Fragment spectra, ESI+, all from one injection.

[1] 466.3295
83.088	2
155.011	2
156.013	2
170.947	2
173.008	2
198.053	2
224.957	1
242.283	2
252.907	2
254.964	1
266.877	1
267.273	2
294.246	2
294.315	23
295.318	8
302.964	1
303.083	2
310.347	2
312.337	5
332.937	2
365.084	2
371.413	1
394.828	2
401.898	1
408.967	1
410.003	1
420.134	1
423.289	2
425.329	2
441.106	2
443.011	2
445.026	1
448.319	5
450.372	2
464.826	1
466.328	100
Peaks explained: 448.319 C23H47NO5P+, 423.289 C21H44O6P+, 294.315 C20H40N+, 155.011 C3H8O5P+. Ion formula C23H49NO6P+; adduct and structure open. Class: Glycerophospholipids. It comes off at 316 s.

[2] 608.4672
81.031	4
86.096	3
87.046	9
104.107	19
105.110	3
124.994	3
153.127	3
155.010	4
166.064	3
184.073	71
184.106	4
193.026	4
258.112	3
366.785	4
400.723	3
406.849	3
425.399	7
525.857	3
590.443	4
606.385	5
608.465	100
lysophosphatidylcholine; LPC 24:0; C32H66NO7P; [M+H]+. It comes off at 547 s.

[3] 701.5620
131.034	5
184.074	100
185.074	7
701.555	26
Level 3: SM 34:2;O2 | C39H77N2O6P | [M+H]+. It comes off at 554 s.

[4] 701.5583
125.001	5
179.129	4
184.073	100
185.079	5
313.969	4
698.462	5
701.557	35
Main product ions: 184.073 C5H15NO4P+, 125.001 C2H6O4P+. sphingomyelin; SM 34:2;O2; C39H77N2O6P; [M+H]+. It comes off at 555 s.

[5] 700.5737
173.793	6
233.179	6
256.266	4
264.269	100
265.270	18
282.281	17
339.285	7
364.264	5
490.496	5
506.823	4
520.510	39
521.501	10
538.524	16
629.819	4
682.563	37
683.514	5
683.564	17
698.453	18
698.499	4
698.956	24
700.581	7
Fragments: 682.563 C40H76NO7+, 520.510 C34H66NO2+, 264.269 C18H34N+. Level 3: HexCer 18:1;O2/16:0 | C40H77NO8 | [M+H]+. It comes off at 628 s.

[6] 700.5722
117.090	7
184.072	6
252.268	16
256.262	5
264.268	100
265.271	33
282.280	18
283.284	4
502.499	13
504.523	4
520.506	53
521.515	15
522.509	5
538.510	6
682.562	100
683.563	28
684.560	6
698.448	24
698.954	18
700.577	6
Peaks explained: 682.562 C40H76NO7+, 520.506 C34H66NO2+, 502.499 C34H64NO+, 282.280 C18H36NO+, 264.268 C18H34N+, 252.268 C17H34N+. HexCer 18:1;O2/16:0, C40H77NO8, [M+H]+; hexosylceramide by its class-specific fragments. Double-bond positions are not determined. It comes off at 629 s.

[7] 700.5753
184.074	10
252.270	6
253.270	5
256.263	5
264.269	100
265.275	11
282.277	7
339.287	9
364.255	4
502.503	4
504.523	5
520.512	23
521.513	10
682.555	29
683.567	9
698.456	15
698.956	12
Peaks explained: 520.512 C34H66NO2+, 264.269 C18H34N+. Level 3: HexCer 18:1;O2/16:0 | C40H77NO8 | [M+H]+. It comes off at 631 s.

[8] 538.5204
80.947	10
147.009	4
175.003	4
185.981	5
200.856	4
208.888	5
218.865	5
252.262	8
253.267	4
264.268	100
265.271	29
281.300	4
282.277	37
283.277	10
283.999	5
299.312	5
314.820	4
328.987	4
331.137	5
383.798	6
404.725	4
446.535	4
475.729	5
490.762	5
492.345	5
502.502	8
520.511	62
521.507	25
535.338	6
Fragments: 520.511 C34H66NO2+, 502.502 C34H64NO+, 264.268 C18H34N+. Cer 18:1;O2/16:0, C34H67NO3, [M+H]+; ceramide by its class-specific fragments. It comes off at 728 s.

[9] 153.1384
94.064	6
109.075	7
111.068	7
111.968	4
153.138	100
Fragments: 109.075 C6H9N2+, 94.064 C6H8N+. Ion formula C9H17N2+; adduct and structure open. It comes off at 812 s.

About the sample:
Organism: Mus musculus
MS platform: Bruker impact HD (Q-TOF)
Study design: Metabolomics of maternal and fetal tissues and biofluids in a mouse maternal immune stimulation (MIA) model at embryonic day 17.5. Dams were injected with saline or poly(I:C), and many organs were sampled to study the fetomaternal metabolome and the microbiome's role.
Preparation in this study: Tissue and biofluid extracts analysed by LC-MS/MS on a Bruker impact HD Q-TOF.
Time: embryonic day 17.5
Treatment: poly(I:C) (maternal immune stimulation)
Data set: Maternal and fetal metabolites during MIA (mouse) E17.5
